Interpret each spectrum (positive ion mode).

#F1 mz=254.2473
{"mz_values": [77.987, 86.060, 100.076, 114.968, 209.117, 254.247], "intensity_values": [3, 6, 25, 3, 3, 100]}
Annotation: Composition C16H32NO+; not identified further. Observed at 312 s.
Peaks:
- 86.060: C4H8NO+ (loss of C12H24)
- 100.076: C5H10NO+ (loss of C11H22)
- 254.247: C16H32NO+ (precursor)

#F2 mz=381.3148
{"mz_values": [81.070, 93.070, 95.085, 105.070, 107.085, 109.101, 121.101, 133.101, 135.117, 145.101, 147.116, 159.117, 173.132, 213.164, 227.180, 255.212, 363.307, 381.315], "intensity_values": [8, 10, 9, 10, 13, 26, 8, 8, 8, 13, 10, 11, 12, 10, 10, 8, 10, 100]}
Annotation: Composition C27H41O+; not identified further. Class: Steroids and steroid derivatives. Observed at 304 s.
Peaks:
- 81.070: C6H9+
- 93.070: C7H9+
- 95.085: C7H11+
- 105.070: C8H9+
- 107.085: C8H11+
- 109.101: C8H13+
- 121.101: C9H13+
- 133.101: C10H13+
- 135.117: C10H15+
- 145.101: C11H13+
- 147.116: C11H15+
- 159.117: C12H15+
- 173.132: C13H17+
- 213.164: C16H21+ (loss of C11H20O)
- 227.180: C17H23+ (loss of C10H18O)
- 381.315: C27H41O+ (precursor)

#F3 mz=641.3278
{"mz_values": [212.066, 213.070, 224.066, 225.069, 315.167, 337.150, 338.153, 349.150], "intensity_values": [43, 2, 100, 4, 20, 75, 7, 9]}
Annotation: Not annotated. Observed at 310 s.

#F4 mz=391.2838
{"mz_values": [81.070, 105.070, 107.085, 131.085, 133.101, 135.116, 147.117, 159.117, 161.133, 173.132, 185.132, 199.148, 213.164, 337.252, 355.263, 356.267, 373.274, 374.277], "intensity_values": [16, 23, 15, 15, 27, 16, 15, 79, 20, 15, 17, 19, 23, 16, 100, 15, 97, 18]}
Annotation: Ion C24H39O4+, likely [M+H]+ of C24H38O4; structure open. Class: Steroids and steroid derivatives. Observed at 313 s.
Peaks:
- 81.070: C6H9+
- 105.070: C8H9+
- 107.085: C8H11+
- 131.085: C10H11+
- 133.101: C10H13+
- 135.116: C10H15+
- 147.117: C11H15+
- 159.117: C12H15+
- 161.133: C12H17+
- 173.132: C13H17+
- 185.132: C14H17+
- 199.148: C15H19+ (loss of C9H20O4)
- 213.164: C16H21+ (loss of C8H18O4)
- 337.252: C24H33O+ (loss of 3 H2O)
- 355.263: C24H35O2+ (loss of 2 H2O)
- 373.274: C24H37O3+ (loss of H2O)
Structure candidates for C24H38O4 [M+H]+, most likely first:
- CC(CCC(=O)O)C1CCC2C3CC(=O)C4CC(O)CCC4(C)C3CCC12C 9%
- 3beta,7beta-Dihydroxychol-5-en-24-oic Acid, CC(CCC(=O)O)C1CCC2C3C(O)C=C4CC(O)CCC4(C)C3CCC12C 5%
- other 86%

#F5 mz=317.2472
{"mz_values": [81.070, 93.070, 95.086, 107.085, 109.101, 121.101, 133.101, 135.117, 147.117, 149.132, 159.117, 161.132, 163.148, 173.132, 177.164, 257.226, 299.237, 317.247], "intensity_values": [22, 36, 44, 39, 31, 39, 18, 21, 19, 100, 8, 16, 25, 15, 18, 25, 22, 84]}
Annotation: Composition C21H33O2+; not identified further. Observed at 318 s.
Peaks:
- 81.070: C6H9+
- 93.070: C7H9+
- 95.086: C7H11+
- 107.085: C8H11+
- 109.101: C8H13+
- 121.101: C9H13+ (loss of C12H20O2)
- 133.101: C10H13+ (loss of C11H20O2)
- 135.117: C10H15+ (loss of C11H18O2)
- 147.117: C11H15+ (loss of C10H18O2)
- 149.132: C11H17+ (loss of C10H16O2)
- 159.117: C12H15+ (loss of C9H18O2)
- 161.132: C12H17+ (loss of C9H16O2)
- 163.148: C12H19+ (loss of C9H14O2)
- 173.132: C13H17+ (loss of C8H16O2)
- 177.164: C13H21+ (loss of C8H12O2)
- 257.226: C19H29+ (loss of C2H4O2)
- 299.237: C21H31O+ (loss of H2O)
- 317.247: C21H33O2+ (precursor)

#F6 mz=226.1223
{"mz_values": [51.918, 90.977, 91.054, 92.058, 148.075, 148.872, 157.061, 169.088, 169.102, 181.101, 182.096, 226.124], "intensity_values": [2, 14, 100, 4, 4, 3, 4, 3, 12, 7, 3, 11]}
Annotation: Composition C15H16NO+; not identified further. Observed at 303 s.
Peaks:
- 91.054: C7H7+ (loss of C8H9NO)
- 148.075: C9H10NO+ (loss of C6H6)
- 169.102: C13H13+ (loss of C2H3NO)
- 181.101: C14H13+ (loss of CH3NO)
- 226.124: C15H16NO+ (precursor)

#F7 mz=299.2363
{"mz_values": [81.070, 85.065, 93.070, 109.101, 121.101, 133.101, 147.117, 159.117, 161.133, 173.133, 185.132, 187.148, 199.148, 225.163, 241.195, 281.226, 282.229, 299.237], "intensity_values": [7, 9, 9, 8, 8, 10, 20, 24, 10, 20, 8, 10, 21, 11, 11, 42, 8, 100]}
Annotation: Composition C21H31O+; not identified further. Class: Steroids and steroid derivatives. Observed at 320 s.
Peaks:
- 81.070: C6H9+
- 85.065: C5H9O+
- 93.070: C7H9+
- 109.101: C8H13+ (loss of C13H18O)
- 121.101: C9H13+ (loss of C12H18O)
- 133.101: C10H13+ (loss of C11H18O)
- 147.117: C11H15+ (loss of C10H16O)
- 159.117: C12H15+ (loss of C9H16O)
- 161.133: C12H17+ (loss of C9H14O)
- 173.133: C13H17+ (loss of C8H14O)
- 185.132: C14H17+ (loss of C7H14O)
- 187.148: C14H19+ (loss of C7H12O)
- 199.148: C15H19+ (loss of C6H12O)
- 225.163: C17H21+ (loss of C4H10O)
- 241.195: C18H25+ (loss of C3H6O)
- 281.226: C21H29+ (loss of H2O)
- 299.237: C21H31O+ (precursor)

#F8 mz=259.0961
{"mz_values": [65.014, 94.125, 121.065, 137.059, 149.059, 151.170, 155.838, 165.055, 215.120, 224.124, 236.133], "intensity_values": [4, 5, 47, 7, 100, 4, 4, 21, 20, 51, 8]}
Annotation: [M+H]+ of C15H14O4: O-Desmethylangolensin, CC(C(=O)c1ccc(O)cc1O)c1ccc(O)cc1. Class: Stilbenes. Observed at 267 s.
Peaks:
- 121.065: C8H9O+ (loss of C7H6O3)
- 137.059: C8H9O2+ (loss of C7H6O2)
- 149.059: C9H9O2+ (loss of C6H6O2)
- 165.055: C9H9O3+ (loss of C6H6O)
Structure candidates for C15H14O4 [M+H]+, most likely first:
- O-Desmethylangolensin, CC(C(=O)c1ccc(O)cc1O)c1ccc(O)cc1 91%
- other 9%

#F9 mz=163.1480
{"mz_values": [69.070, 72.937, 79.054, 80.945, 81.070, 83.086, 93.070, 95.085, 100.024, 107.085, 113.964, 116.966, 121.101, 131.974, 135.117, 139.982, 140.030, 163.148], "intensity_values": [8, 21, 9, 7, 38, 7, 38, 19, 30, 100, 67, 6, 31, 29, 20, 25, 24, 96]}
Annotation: Composition C12H19+; not identified further. Observed at 294 s.
Peaks:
- 69.070: C5H9+ (loss of C7H10)
- 79.054: C6H7+ (loss of C6H12)
- 81.070: C6H9+ (loss of C6H10)
- 83.086: C6H11+ (loss of C6H8)
- 93.070: C7H9+ (loss of C5H10)
- 95.085: C7H11+ (loss of C5H8)
- 107.085: C8H11+ (loss of C4H8)
- 121.101: C9H13+ (loss of C3H6)
- 135.117: C10H15+ (loss of C2H4)
- 163.148: C12H19+ (precursor)

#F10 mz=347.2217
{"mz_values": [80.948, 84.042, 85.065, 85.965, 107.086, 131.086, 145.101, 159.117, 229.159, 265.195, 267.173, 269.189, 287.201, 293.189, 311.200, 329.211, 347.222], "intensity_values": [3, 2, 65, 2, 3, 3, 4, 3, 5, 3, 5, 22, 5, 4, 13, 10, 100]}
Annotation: Ion C21H31O4+, likely [M+H]+ of C21H30O4; structure open. Class: Steroids and steroid derivatives. Observed at 262 s.
Peaks:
- 85.065: C5H9O+
- 107.086: C8H11+
- 131.086: C10H11+
- 145.101: C11H13+
- 159.117: C12H15+ (loss of C9H16O4)
- 229.159: C16H21O+ (loss of C5H10O3)
- 265.195: C20H25+ (loss of CH6O4)
- 267.173: C19H23O+ (loss of C2H8O3)
- 269.189: C19H25O+ (loss of C2H6O3)
- 287.201: C19H27O2+ (loss of C2H4O2)
- 293.189: C21H25O+ (loss of 3 H2O)
- 311.200: C21H27O2+ (loss of 2 H2O)
- 329.211: C21H29O3+ (loss of H2O)
- 347.222: C21H31O4+ (precursor)
Structure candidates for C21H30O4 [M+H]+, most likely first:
- CC(=O)C1CCC2C3=CC(=O)C4CC(O)CCC4(C)C3C(O)CC12C 11%
- CC(=O)C1CCC2C3=CC(=O)C4CC(O)C(O)CC4(C)C3CCC12C 6%
- CC(=O)C1CCC2C3C(=O)C=C4CC(O)CCC4(C)C3C(O)CC12C 5%
- CC(=O)C1CCC2C3CC(O)C4=CC(=O)CC(O)C4(C)C3CCC12C 4%
- other 74%

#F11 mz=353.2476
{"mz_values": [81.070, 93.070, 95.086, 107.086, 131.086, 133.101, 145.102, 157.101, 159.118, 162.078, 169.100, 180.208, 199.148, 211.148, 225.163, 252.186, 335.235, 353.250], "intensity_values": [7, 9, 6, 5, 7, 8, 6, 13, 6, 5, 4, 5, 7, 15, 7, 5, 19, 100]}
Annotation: Unassigned. Observed at 288 s.

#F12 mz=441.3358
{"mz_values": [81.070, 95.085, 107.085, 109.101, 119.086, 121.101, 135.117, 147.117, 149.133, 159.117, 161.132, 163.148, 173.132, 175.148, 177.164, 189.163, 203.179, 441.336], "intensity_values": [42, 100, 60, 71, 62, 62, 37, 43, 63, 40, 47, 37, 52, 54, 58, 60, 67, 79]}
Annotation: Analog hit: Obeticholic acid | CCC1C(O)C2C3CCC(C(C)CCC(=O)O)C3(C)CCC2C2(C)CCC(O)CC12 | [M+H-2H2O]+ | delta +56.0262 | +C3H4O. That gives C29H45O3+. The scaffold is a hypothesis. Observed at 326 s.
Peaks:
- 81.070: C6H9+
- 95.085: C7H11+
- 107.085: C8H11+
- 109.101: C8H13+
- 119.086: C9H11+
- 121.101: C9H13+
- 135.117: C10H15+
- 147.117: C11H15+
- 149.133: C11H17+
- 159.117: C12H15+
- 161.132: C12H17+
- 163.148: C12H19+
- 173.132: C13H17+
- 175.148: C13H19+
- 177.164: C13H21+
- 189.163: C14H21+
- 203.179: C15H23+
- 441.336: C29H45O3+ (precursor)

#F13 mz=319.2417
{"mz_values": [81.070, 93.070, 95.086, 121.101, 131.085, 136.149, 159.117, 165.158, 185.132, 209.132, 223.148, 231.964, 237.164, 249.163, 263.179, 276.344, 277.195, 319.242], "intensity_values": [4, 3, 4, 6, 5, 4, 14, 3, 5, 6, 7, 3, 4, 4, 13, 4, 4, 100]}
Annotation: Tentative composition C24H31+. Observed at 267 s.
Peaks:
- 81.070: C6H9+
- 93.070: C7H9+
- 95.086: C7H11+
- 121.101: C9H13+ (loss of C15H18)
- 131.085: C10H11+ (loss of C14H20)
- 159.117: C12H15+ (loss of C12H16)
- 185.132: C14H17+ (loss of C10H14)
- 209.132: C16H17+ (loss of C8H14)
- 223.148: C17H19+ (loss of C7H12)
- 237.164: C18H21+ (loss of C6H10)
- 249.163: C19H21+ (loss of C5H10)
- 263.179: C20H23+ (loss of C4H8)
- 277.195: C21H25+ (loss of C3H6)
- 319.242: C24H31+ (precursor)

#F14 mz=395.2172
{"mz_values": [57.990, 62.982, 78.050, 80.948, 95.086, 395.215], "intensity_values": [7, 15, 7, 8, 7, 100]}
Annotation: Unknown. Observed at 289 s.

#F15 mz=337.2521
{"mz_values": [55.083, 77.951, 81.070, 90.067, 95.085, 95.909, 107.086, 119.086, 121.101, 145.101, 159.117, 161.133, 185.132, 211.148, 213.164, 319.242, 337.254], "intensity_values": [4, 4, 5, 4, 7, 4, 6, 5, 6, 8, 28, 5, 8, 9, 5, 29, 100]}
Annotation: Composition C24H33O+; not identified further. May be an in-source fragment. Observed at 316 s.
Peaks:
- 81.070: C6H9+
- 95.085: C7H11+
- 107.086: C8H11+
- 119.086: C9H11+
- 121.101: C9H13+
- 145.101: C11H13+ (loss of C13H20O)
- 159.117: C12H15+ (loss of C12H18O)
- 161.133: C12H17+ (loss of C12H16O)
- 185.132: C14H17+ (loss of C10H16O)
- 211.148: C16H19+ (loss of C8H14O)
- 213.164: C16H21+ (loss of C8H12O)
- 319.242: C24H31+ (loss of H2O)
- 337.254: C24H33O+ (precursor)

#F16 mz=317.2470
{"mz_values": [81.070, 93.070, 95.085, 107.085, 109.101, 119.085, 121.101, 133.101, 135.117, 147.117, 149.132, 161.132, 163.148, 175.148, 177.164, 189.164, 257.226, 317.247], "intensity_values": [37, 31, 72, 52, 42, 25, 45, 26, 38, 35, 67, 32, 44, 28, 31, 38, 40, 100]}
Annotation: Composition C21H33O2+; not identified further. Observed at 292 s.
Peaks:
- 81.070: C6H9+
- 93.070: C7H9+
- 95.085: C7H11+
- 107.085: C8H11+
- 109.101: C8H13+
- 119.085: C9H11+ (loss of C12H22O2)
- 121.101: C9H13+ (loss of C12H20O2)
- 133.101: C10H13+ (loss of C11H20O2)
- 135.117: C10H15+ (loss of C11H18O2)
- 147.117: C11H15+ (loss of C10H18O2)
- 149.132: C11H17+ (loss of C10H16O2)
- 161.132: C12H17+ (loss of C9H16O2)
- 163.148: C12H19+ (loss of C9H14O2)
- 175.148: C13H19+ (loss of C8H14O2)
- 177.164: C13H21+ (loss of C8H12O2)
- 189.164: C14H21+ (loss of C7H12O2)
- 257.226: C19H29+ (loss of C2H4O2)
- 317.247: C21H33O2+ (precursor)

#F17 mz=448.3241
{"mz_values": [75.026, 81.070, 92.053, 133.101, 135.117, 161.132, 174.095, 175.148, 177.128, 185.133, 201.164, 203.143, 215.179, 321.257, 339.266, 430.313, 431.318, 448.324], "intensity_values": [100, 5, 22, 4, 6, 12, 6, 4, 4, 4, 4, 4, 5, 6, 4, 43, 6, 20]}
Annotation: Tentative composition C27H46NO2S+. Observed at 318 s.
Peaks:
- 75.026: C3H7S+
- 81.070: C6H9+
- 92.053: C3H10NS+
- 133.101: C10H13+
- 135.117: C10H15+
- 161.132: C12H17+
- 174.095: C8H16NOS+
- 177.128: C12H17O+
- 185.133: C14H17+
- 203.143: C14H19O+
- 215.179: C16H23+
- 321.257: C24H33+ (loss of C3H13NO2S)
- 430.313: C27H44NOS+ (loss of H2O)
- 448.324: C27H46NO2S+ (precursor)

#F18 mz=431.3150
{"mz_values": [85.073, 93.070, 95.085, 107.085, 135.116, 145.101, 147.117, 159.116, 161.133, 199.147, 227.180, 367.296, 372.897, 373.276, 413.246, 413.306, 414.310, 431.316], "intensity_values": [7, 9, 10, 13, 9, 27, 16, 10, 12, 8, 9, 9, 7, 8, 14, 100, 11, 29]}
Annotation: Composition C27H43O4+; not identified further. Class: Steroids and steroid derivatives. Observed at 312 s.
Peaks:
- 93.070: C7H9+
- 95.085: C7H11+
- 107.085: C8H11+
- 145.101: C11H13+
- 147.117: C11H15+
- 159.116: C12H15+
- 161.133: C12H17+
- 199.147: C15H19+
- 227.180: C17H23+
- 413.306: C27H41O3+ (loss of H2O)
- 431.316: C27H43O4+ (precursor)

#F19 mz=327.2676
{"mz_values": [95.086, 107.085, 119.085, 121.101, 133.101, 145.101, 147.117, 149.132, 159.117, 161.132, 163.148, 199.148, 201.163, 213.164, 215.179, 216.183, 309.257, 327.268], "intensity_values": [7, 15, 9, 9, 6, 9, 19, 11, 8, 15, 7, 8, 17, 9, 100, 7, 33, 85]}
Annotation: Composition C23H35O+; not identified further. Class: Steroids and steroid derivatives. Observed at 307 s.
Peaks:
- 95.086: C7H11+
- 107.085: C8H11+
- 119.085: C9H11+
- 121.101: C9H13+
- 133.101: C10H13+ (loss of C13H22O)
- 145.101: C11H13+ (loss of C12H22O)
- 147.117: C11H15+ (loss of C12H20O)
- 149.132: C11H17+ (loss of C12H18O)
- 159.117: C12H15+ (loss of C11H20O)
- 161.132: C12H17+ (loss of C11H18O)
- 163.148: C12H19+ (loss of C11H16O)
- 199.148: C15H19+ (loss of C8H16O)
- 201.163: C15H21+ (loss of C8H14O)
- 213.164: C16H21+ (loss of C7H14O)
- 215.179: C16H23+ (loss of C7H12O)
- 309.257: C23H33+ (loss of H2O)
- 327.268: C23H35O+ (precursor)
Structure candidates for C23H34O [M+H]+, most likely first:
- C=C1C=CCC23CCC4C(CCC5CC(O)CCC54C)C2CCC13 7%
- C#CC(C)C1CCC2C3CC=C4CC(O)CCC4(C)C3CCC12C 6%
- CC1CC(O)CC2CCC3=C4CCC5CCCCC5C4=CCC3C12 3%
- other 84%

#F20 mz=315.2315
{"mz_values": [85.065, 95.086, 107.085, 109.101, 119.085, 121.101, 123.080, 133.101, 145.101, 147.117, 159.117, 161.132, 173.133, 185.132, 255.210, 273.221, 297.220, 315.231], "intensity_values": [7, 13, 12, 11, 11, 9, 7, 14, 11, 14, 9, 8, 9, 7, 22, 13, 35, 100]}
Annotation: Composition C21H31O2+; not identified further. Class: Steroids and steroid derivatives. Observed at 286 s.
Peaks:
- 85.065: C5H9O+
- 95.086: C7H11+
- 107.085: C8H11+
- 109.101: C8H13+
- 119.085: C9H11+ (loss of C12H20O2)
- 121.101: C9H13+ (loss of C12H18O2)
- 123.080: C8H11O+ (loss of C13H20O)
- 133.101: C10H13+ (loss of C11H18O2)
- 145.101: C11H13+ (loss of C10H18O2)
- 147.117: C11H15+ (loss of C10H16O2)
- 159.117: C12H15+ (loss of C9H16O2)
- 161.132: C12H17+ (loss of C9H14O2)
- 173.133: C13H17+ (loss of C8H14O2)
- 185.132: C14H17+ (loss of C7H14O2)
- 255.210: C19H27+ (loss of C2H4O2)
- 273.221: C19H29O+ (loss of C2H2O)
- 297.220: C21H29O+ (loss of H2O)
- 315.231: C21H31O2+ (precursor)
Structure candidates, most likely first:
- 5beta-pregn-11-ene-3,20-dione, CC(=O)C1CCC2C3CCC4CC(=O)CCC4(C)C3C=CC12C as [M+H]+ 37%
- 5beta-dihydrodeoxycorticosterone, CC12CCC(=O)CC1CCC1C2CCC2(C)C(C(=O)CO)CCC12 as [M+H-H2O]+ 4%
- other 59%

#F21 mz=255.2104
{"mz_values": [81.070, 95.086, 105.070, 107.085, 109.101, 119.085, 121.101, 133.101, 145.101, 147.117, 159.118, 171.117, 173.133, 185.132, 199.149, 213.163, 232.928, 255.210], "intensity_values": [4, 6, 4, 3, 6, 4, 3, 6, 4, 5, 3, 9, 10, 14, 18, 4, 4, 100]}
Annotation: Composition C19H27+; not identified further. Observed at 303 s.
Peaks:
- 81.070: C6H9+ (loss of C13H18)
- 95.086: C7H11+ (loss of C12H16)
- 105.070: C8H9+ (loss of C11H18)
- 107.085: C8H11+ (loss of C11H16)
- 109.101: C8H13+ (loss of C11H14)
- 119.085: C9H11+ (loss of C10H16)
- 121.101: C9H13+ (loss of C10H14)
- 133.101: C10H13+ (loss of C9H14)
- 145.101: C11H13+ (loss of C8H14)
- 147.117: C11H15+ (loss of C8H12)
- 159.118: C12H15+ (loss of C7H12)
- 171.117: C13H15+ (loss of C6H12)
- 173.133: C13H17+ (loss of C6H10)
- 185.132: C14H17+ (loss of C5H10)
- 199.149: C15H19+ (loss of C4H8)
- 213.163: C16H21+ (loss of C3H6)
- 255.210: C19H27+ (precursor)

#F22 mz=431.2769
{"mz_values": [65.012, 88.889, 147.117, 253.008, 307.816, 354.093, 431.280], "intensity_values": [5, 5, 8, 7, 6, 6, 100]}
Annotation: Not annotated. Observed at 284 s.

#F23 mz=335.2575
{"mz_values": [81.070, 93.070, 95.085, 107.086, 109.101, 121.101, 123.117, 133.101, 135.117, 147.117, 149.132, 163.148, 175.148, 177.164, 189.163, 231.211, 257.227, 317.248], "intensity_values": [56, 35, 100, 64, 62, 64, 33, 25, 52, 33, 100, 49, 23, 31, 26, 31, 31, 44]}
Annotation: Composition C21H35O3+; not identified further. Observed at 293 s.
Peaks:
- 81.070: C6H9+
- 93.070: C7H9+
- 95.085: C7H11+
- 107.086: C8H11+
- 109.101: C8H13+
- 121.101: C9H13+
- 123.117: C9H15+
- 133.101: C10H13+
- 135.117: C10H15+
- 147.117: C11H15+ (loss of C10H20O3)
- 149.132: C11H17+ (loss of C10H18O3)
- 163.148: C12H19+ (loss of C9H16O3)
- 175.148: C13H19+ (loss of C8H16O3)
- 177.164: C13H21+ (loss of C8H14O3)
- 189.163: C14H21+ (loss of C7H14O3)
- 231.211: C17H27+ (loss of C4H8O3)
- 257.227: C19H29+ (loss of C2H6O3)
- 317.248: C21H33O2+ (loss of H2O)

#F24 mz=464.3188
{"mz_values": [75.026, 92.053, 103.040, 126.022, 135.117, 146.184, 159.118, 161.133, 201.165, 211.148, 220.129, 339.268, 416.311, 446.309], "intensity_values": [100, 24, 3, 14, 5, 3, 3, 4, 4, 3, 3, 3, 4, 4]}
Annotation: Ion C27H46NO3S+, likely [M+H]+ of C27H45NO3S; structure open. Class: Steroids and steroid derivatives. Observed at 281 s.
Peaks:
- 75.026: C3H7S+
- 92.053: C3H10NS+
- 126.022: C2H8NO3S+
- 135.117: C10H15+
- 161.133: C12H17+
Structure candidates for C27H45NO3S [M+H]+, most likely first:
- CSCCNC(=O)CCC(C)C1CCC2C3C(=O)CC4CC(O)CCC4(C)C3CCC12C (in silico) 15%
- other 85%

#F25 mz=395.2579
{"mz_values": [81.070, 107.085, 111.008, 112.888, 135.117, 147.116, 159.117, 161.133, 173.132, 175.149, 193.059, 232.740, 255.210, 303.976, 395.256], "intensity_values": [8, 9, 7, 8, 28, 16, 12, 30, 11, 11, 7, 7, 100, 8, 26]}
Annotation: Composition C26H35O3+; not identified further. Another ion of the same compound would help confirm this. Observed at 292 s.
Peaks:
- 81.070: C6H9+
- 107.085: C8H11+
- 111.008: C5H3O3+
- 135.117: C10H15+
- 147.116: C11H15+
- 159.117: C12H15+
- 161.133: C12H17+
- 173.132: C13H17+
- 175.149: C13H19+
- 255.210: C19H27+ (loss of C7H8O3)
- 395.256: C26H35O3+ (precursor)

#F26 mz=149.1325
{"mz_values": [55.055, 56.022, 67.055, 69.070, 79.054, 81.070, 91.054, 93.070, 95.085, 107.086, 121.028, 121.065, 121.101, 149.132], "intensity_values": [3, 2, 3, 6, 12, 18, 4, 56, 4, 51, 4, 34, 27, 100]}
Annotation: Composition C11H17+; not identified further. Observed at 265 s.
Peaks:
- 55.055: C4H7+ (loss of C7H10)
- 67.055: C5H7+ (loss of C6H10)
- 69.070: C5H9+ (loss of C6H8)
- 79.054: C6H7+ (loss of C5H10)
- 81.070: C6H9+ (loss of C5H8)
- 91.054: C7H7+ (loss of C4H10)
- 93.070: C7H9+ (loss of C4H8)
- 95.085: C7H11+ (loss of C4H6)
- 107.086: C8H11+ (loss of C3H6)
- 121.101: C9H13+ (loss of C2H4)
- 149.132: C11H17+ (precursor)

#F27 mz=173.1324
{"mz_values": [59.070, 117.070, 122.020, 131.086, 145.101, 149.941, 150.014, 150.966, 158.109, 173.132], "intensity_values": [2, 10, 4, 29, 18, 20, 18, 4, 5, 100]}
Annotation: Composition C13H17+; not identified further. Observed at 270 s.
Peaks:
- 117.070: C9H9+ (loss of C4H8)
- 131.086: C10H11+ (loss of C3H6)
- 145.101: C11H13+ (loss of C2H4)
- 158.109: C12H14+•
- 173.132: C13H17+ (precursor)
Structure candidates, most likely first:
- 1,4,4-trimethyl-2,3-dihydronaphthalen-1-ol, CC1(C)CCC(C)(O)c2ccccc21 as [M+H-H2O]+ 18%
- 1,1,6-Trimethyl-1,2-dihydronaphthalene, Cc1ccc2c(c1)C=CCC2(C)C as [M+H]+ 6%
- 2-(5,6,7,8-tetrahydronaphthalen-2-yl)propan-2-ol, CC(C)(O)c1ccc2c(c1)CCCC2 as [M+H-H2O]+ 5%
- other 71%

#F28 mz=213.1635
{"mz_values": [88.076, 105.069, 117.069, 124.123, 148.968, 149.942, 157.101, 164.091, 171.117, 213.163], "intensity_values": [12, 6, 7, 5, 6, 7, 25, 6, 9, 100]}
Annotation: Composition C16H21+; not identified further. Observed at 270 s.
Peaks:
- 105.069: C8H9+ (loss of C8H12)
- 117.069: C9H9+ (loss of C7H12)
- 157.101: C12H13+ (loss of C4H8)
- 171.117: C13H15+ (loss of C3H6)
- 213.163: C16H21+ (precursor)
Structure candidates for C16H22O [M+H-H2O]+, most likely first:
- 1,1,4a-trimethyl-3,4,9,9a-tetrahydro-2H-fluoren-9-ol, CC1(C)CCCC2(C)c3ccccc3C(O)C12 6%
- 3,7-dimethyl-1-phenylocta-2,6-dien-1-ol, CC(C)=CCCC(C)=CC(O)c1ccccc1 4%
- 1,4a-dimethyl-2,3,4,9,10,10a-hexahydrophenanthren-1-ol, CC1(O)CCCC2(C)c3ccccc3CCC12 3%
- other 87%

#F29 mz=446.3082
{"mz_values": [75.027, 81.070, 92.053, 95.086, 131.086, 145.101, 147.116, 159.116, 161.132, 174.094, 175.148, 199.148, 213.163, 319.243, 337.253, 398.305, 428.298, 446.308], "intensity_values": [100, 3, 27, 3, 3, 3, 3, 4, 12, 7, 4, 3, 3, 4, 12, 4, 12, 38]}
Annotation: Tentative composition C27H44NO2S+. Observed at 285 s.
Peaks:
- 75.027: C3H7S+
- 92.053: C3H10NS+
- 161.132: C12H17+
- 174.094: C8H16NOS+
- 175.148: C13H19+
- 319.243: C24H31+ (loss of C3H13NO2S)
- 337.253: C24H33O+ (loss of C3H11NOS)
- 428.298: C27H42NOS+ (loss of H2O)
- 446.308: C27H44NO2S+ (precursor)
Structure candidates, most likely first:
- CSCCNC(=O)CCC(C)C1CCC2C3C(O)C(O)C4CC(O)CCC4(C)C3CCC12C as [M+H-2H2O]+ 17%
- CSCCNC(=O)CCC(C)C1CCC2C3C(O)CC4CC(=O)CCC4(C)C3CCC12C as [M+H-H2O]+ (in silico) 6%
- other 77%

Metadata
Species: Rattus
Acquired on: Q Exactive
Preparation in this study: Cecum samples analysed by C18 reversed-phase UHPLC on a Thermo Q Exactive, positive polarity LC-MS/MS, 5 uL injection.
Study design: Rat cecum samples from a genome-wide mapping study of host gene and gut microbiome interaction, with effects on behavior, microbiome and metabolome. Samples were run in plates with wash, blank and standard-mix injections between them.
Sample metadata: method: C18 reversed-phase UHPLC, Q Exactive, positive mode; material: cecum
Project: SEED - Rat Cecum
